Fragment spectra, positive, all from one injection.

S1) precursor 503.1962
99.044 22
105.034 118 C7H5O+
149.061 999 C9H9O2+
150.064 108
163.078 21
193.087 37
261.115 18
282.087 66
283.026 12
283.086 16
285.071 11
334.101 16
337.130 16
371.190 11
475.113 11
493.119 12
501.313 13
Result: Ion C26H31O10+, likely [M+H]+ of C26H30O10; structure open. Eluted at 372 s.
Chance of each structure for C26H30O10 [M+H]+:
O=C(CCC(=O)OCCOCCOC(=O)c1ccccc1)OCCOCCOC(=O)c1ccccc1 (in silico), p=0.22
other, p=0.78

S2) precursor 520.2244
99.044 18
105.034 124 C7H5O+
139.113 12
149.061 999 C9H9O2+
150.064 98
163.076 20
167.107 12
181.122 16
184.075 108 C12H10NO+
193.087 71 C11H13O3+
194.095 14
215.027 21
261.109 12
263.002 15
267.056 20
285.073 17
293.102 16
333.099 12
334.099 116
335.100 18
337.133 49
353.178 29
353.673 13
361.170 14
371.085 34
373.229 26
389.094 29
391.239 14
475.111 16
493.118 31
517.268 17
517.319 25
Result: Ion C26H34NO10+, likely [M+NH4]+ of C26H30O10; structure open. Class: Benzene and substituted derivatives. Eluted at 372 s.
Chance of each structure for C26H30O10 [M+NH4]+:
O=C(CCC(=O)OCCOCCOC(=O)c1ccccc1)OCCOCCOC(=O)c1ccccc1 (in silico), p=0.23
other, p=0.77

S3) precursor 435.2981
89.060 149 C4H9O2+
101.096 40 C6H13O+
105.033 157 C7H5O+
107.072 88 C4H11O3+
111.043 137 C6H7O2+
127.076 44 C7H11O2+
145.122 57 C8H17O2+
155.071 999 C8H11O3+
156.074 113
157.086 109 C8H13O3+
158.092 42
163.077 40 C10H11O2+
163.134 227 C8H19O3+
173.080 155 C8H13O4+
217.110 71
261.138 39
317.196 81 C16H29O6+ loss of C6H14O2
405.163 71
Result: Tentative composition C22H43O8+. Another ion of the same compound would help confirm this. Eluted at 399 s.

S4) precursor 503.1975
99.044 23
105.034 103 C7H5O+
106.036 22
149.061 999 C9H9O2+
150.065 130
151.066 12
193.088 45 C11H13O3+
282.086 30
285.067 12
334.104 10
337.133 26
475.109 10
Result: The ion is C26H31O10+. Class: Benzene and substituted derivatives. Eluted at 370 s.

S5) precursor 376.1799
105.034 197 C7H5O+ benzoyl
106.037 10
149.061 999 C9H9O2+ (*CCOC(=O)c1ccccc1)
150.065 102
Result: Triethylene glycol dibenzoate, O=C(OCCOCCOCCOC(=O)c1ccccc1)c1ccccc1; C20H22O6, [M+NH4]+. No standard was run. Class: Benzene and substituted derivatives. Eluted at 363 s.
Chance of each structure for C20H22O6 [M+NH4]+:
Triethylene glycol dibenzoate, O=C(OCCOCCOCCOC(=O)c1ccccc1)c1ccccc1, p=0.97
other, p=0.03

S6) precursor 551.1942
105.033 90 C7H5O+
106.035 12
149.060 999 C9H9O2+
150.064 105
163.077 16
193.087 68 C11H13O3+
Result: The ion is C30H31O10+. Class: Benzene and substituted derivatives. Eluted at 400 s.

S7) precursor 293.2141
79.052 30
81.033 26 C5H5O+
81.070 34 C6H9+
95.049 150 C6H7O+ loss of C12H22O2
95.086 34 C7H11+ loss of C11H18O3
105.035 50 C7H5O+ loss of C11H24O2
107.045 30
109.062 30
121.063 50 C8H9O+ loss of C10H20O2
131.087 40 C10H11+ loss of C8H18O3
141.094 29
145.103 44 C11H13+ loss of C7H16O3
149.097 70 C10H13O+ loss of C8H16O2
151.112 508 C10H15O+ loss of C8H14O2
152.111 42
163.114 35
165.129 86 C11H17O+ loss of C7H12O2
177.130 41
179.004 44
197.015 51
215.024 91
293.214 999 C18H29O3+ precursor
Result: The ion is C18H29O3+. Eluted at 374 s.

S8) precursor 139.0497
66.032 27 C4H4N+ loss of C2H3NO2
81.044 61
93.045 999 C5H5N2+ loss of CH2O2
94.051 105
95.061 95 C5H7N2+ loss of CO2
97.039 34 C4H5N2O+ loss of C2H2O
121.038 697 C6H5N2O+ loss of H2O
122.040 82
139.051 156 C6H7N2O2+ precursor
Result: Neutral formula C6H6N2O2 ([M+H]+); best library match Urocanic acid, SMILES c1nc[nH]c1C=CC(=O)O. Class: Organoheterocyclic compounds / Azoles. Eluted at 16 s.

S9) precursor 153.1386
94.065 55 C6H8N+ loss of C3H9N
95.060 80 C5H7N2+ loss of C4H10
96.081 68 C6H10N+ loss of C3H7N
109.073 69
111.090 75 C6H11N2+ loss of C3H6
125.105 74
137.099 53
153.139 999 C9H17N2+ precursor
Result: The ion is C9H17N2+. Class: Azepanes. Eluted at 732 s.

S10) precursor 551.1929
105.033 96 C7H5O+
149.060 999 C9H9O2+
150.063 113
163.076 19
193.087 61 C11H13O3+
Result: The ion is C30H31O10+. Class: Benzene and substituted derivatives. Eluted at 401 s.

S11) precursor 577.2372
149.060 11
167.075 15
233.084 8
234.100 7
243.084 9
247.094 9
261.043 20
261.116 45
262.118 9
263.129 24
265.148 53
266.150 9
267.163 242
268.167 8
271.065 13
279.125 9
291.129 20 C19H16FN2+
292.118 8
301.103 15
305.145 8
307.162 33 C20H20FN2+
317.078 19
319.114 24
325.104 8
335.161 12
337.112 221
337.162 9
338.115 22
365.144 103
366.152 17
445.176 7
446.193 11
479.166 8
562.214 14
575.214 11
577.237 999 C32H34FN2O7+ precursor
Result: Level 4: C32H33FN2O7 | [M+H]+. Eluted at 208 s.

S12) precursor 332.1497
105.033 220 C7H5O+ benzoyl
106.037 18
149.060 999 C9H9O2+ (*CCOC(=O)c1ccccc1)
150.063 111
197.011 19
Result: Diethylene glycol dibenzoate, O=C(OCCOCCOC(=O)c1ccccc1)c1ccccc1; C18H18O5, [M+NH4]+. No standard was run. Class: Benzene and substituted derivatives. Eluted at 9 s.
Chance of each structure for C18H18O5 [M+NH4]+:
Diethylene glycol dibenzoate, O=C(OCCOCCOC(=O)c1ccccc1)c1ccccc1, p=0.97
other, p=0.03

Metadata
Species: Homo sapiens
MS platform: maXis
Preparation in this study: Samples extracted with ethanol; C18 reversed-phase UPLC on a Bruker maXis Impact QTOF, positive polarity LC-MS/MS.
Clinical group: healthy late preterm infant
Material: skin swab
Method: C18 RP-UPLC maXis Impact positive mode
Accession: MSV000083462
